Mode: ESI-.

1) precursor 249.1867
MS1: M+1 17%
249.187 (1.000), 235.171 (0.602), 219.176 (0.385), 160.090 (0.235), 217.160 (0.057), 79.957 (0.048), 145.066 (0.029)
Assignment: Main product ions: 235.171 C15H23O2-, 219.176 C15H23O-. C16H25O2-; most likely C16H26O2 as [M-H]-. No structure assigned. Likely class: Benzene and substituted derivatives. Elutes at 13.7 min. CE 40.
Structure candidates for C16H26O2 [M-H]-, most likely first: 2,6-ditert-butyl-4-(methoxymethyl)phenol, COCc1cc(C(C)(C)C)c(O)c(C(C)(C)C)c1 24%; 4-(methoxymethyl)-2,6-bis(2-methylpropyl)phenol, COCc1cc(CC(C)C)c(O)c(CC(C)C)c1 6%; Cc1cc(C(C)(C)CC(C)(C)C)cc(CO)c1O 6%; 2,6-di(butan-2-yl)-4-(methoxymethyl)phenol, CCC(C)c1cc(COC)cc(C(C)CC)c1O 4%; not listed 60%

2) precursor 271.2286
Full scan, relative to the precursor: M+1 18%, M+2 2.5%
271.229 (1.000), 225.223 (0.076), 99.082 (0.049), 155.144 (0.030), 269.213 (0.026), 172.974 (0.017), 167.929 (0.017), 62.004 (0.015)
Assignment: Ion formula C16H31O3-; adduct and structure open. Likely class: Fatty Acyls. Elutes at 13.7 min. CE 40.

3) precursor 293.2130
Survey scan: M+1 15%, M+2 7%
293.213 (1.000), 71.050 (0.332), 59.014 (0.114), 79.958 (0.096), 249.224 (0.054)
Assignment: Ion formula C18H29O3-; adduct and structure open. Elutes at 14.0 min. CE 40.

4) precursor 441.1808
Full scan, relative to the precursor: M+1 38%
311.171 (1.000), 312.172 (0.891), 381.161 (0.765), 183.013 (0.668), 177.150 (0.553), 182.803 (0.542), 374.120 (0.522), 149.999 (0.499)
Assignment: Unassigned. Elutes at 14.1 min. CE 40.

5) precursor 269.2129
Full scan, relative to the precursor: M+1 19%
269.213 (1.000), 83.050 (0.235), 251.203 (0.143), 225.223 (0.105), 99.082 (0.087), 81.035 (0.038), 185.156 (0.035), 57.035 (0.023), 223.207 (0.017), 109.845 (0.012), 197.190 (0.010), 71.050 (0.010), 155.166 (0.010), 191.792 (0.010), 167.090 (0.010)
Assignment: Assigned ions: 251.203 C16H27O2-, 225.223 C15H29O-, 185.156 C11H21O2-, 99.082 C6H11O-, 83.050 C5H7O-, 81.035 C5H5O-. Ion formula C16H29O3-; adduct and structure open. Likely class: Fatty Acyls. Elutes at 13.7 min. CE 40.

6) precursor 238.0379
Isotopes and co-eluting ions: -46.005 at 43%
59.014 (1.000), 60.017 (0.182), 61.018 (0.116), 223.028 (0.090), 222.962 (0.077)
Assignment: Not annotated. Elutes at 14.0 min. CE 40.

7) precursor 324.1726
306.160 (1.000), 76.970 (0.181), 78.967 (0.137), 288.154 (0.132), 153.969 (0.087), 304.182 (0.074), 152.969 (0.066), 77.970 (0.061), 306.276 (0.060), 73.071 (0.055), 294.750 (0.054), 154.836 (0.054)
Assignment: No confident match or formula. Elutes at 14.0 min. CE 40.

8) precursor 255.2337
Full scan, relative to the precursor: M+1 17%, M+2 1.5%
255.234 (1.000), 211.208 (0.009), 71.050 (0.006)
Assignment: Ion formula C16H31O2-; adduct and structure open. Elutes at 13.8 min. CE 40.

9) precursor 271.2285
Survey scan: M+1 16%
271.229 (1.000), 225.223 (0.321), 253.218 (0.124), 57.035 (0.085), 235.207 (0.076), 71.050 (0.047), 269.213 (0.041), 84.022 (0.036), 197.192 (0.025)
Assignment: Assigned ions: 253.218 C16H29O2-, 225.223 C15H29O-. Ion formula C16H31O3-; adduct and structure open. Likely class: Fatty Acyls. Elutes at 14.2 min. CE 40.

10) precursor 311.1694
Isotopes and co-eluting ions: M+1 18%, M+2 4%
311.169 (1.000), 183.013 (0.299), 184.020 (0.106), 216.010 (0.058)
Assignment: Ion formula C17H27O3S-; adduct and structure open. Likely class: Benzene and substituted derivatives. Elutes at 14.2 min. CE 40.

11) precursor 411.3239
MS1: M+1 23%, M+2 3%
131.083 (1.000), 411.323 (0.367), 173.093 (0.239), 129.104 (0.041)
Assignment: C23H43N2O4-; most likely C23H44N2O4 as [M-H]-. No structure assigned. Likely class: Carboxylic acids and derivatives. Elutes at 14.3 min. CE 40.

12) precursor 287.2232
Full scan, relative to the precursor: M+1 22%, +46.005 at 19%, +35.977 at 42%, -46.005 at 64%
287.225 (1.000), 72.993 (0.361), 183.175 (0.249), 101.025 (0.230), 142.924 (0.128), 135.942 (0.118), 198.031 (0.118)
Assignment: Ion formula C16H31O4-; adduct and structure open. Elutes at 14.2 min. CE 40.

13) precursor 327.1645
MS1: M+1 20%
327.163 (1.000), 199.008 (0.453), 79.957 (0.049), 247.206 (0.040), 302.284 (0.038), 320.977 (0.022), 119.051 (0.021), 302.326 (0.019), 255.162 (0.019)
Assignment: C17H27O4S-; most likely C17H28O4S as [M-H]-. No structure assigned. Elutes at 14.1 min. CE 40.

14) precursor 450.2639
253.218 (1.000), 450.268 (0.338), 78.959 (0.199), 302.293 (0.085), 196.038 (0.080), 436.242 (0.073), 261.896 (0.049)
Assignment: Peaks explained: 253.218 C16H29O2-, 196.038 C5H11NO5P-, 78.959 O3P-. [M-H]- of LPE 16:1, C21H42NO7P (rule-based lipid annotation). Elutes at 14.3 min. CE 40.

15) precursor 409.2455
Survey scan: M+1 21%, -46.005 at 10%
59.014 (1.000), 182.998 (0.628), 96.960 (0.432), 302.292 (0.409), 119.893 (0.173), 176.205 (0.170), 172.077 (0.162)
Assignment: Not annotated. Elutes at 14.2 min. CE 40.

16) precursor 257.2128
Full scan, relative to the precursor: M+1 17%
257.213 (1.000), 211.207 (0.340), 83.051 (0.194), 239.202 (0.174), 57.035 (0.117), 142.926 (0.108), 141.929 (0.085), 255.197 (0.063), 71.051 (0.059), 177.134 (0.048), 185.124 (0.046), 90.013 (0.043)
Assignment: Ion formula C15H29O3-; adduct and structure open. Elutes at 13.9 min. CE 40.

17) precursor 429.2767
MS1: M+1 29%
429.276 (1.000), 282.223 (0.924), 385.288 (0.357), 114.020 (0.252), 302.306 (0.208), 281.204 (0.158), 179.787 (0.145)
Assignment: Tentative composition C25H37N2O4-. Elutes at 13.6 min. CE 40.
Structure candidates for C25H38N2O4 [M-H]-, most likely first: CC(NC(=O)CON=C1C=C2CCC3C(CCC4(C)C(C)CCC34)C2(C)CC1)C(=O)O (in silico) 15%; not listed 85%

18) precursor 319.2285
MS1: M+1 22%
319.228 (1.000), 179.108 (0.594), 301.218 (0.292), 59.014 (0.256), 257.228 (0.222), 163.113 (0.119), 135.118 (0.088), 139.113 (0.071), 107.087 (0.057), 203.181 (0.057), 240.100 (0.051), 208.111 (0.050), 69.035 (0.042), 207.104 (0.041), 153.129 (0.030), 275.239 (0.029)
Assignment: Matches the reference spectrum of FA 20:4;O: C20H32O3, ion [M-H]-. Compound class: fatty acid. Elutes at 13.7 min. CE 40.

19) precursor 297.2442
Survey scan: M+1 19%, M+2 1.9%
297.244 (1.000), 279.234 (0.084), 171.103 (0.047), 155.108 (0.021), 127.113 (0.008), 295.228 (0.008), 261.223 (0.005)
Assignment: Ion formula C18H33O3-; adduct and structure open. Likely class: Fatty Acyls. Elutes at 14.1 min. CE 40.

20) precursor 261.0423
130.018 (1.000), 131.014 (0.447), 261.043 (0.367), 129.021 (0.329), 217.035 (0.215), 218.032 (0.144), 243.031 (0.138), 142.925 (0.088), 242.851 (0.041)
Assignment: No confident match or formula. Elutes at 14.0 min. CE 40.

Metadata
Instrument: Thermo Q Exactive HF hybrid Orbitrap
This injection: run type: pooled QC; material: Brain cortex; chromatography: Reversed phase; Thermo Hypersil GOLD aQ (100 x 2.1mm,1.9um)
Data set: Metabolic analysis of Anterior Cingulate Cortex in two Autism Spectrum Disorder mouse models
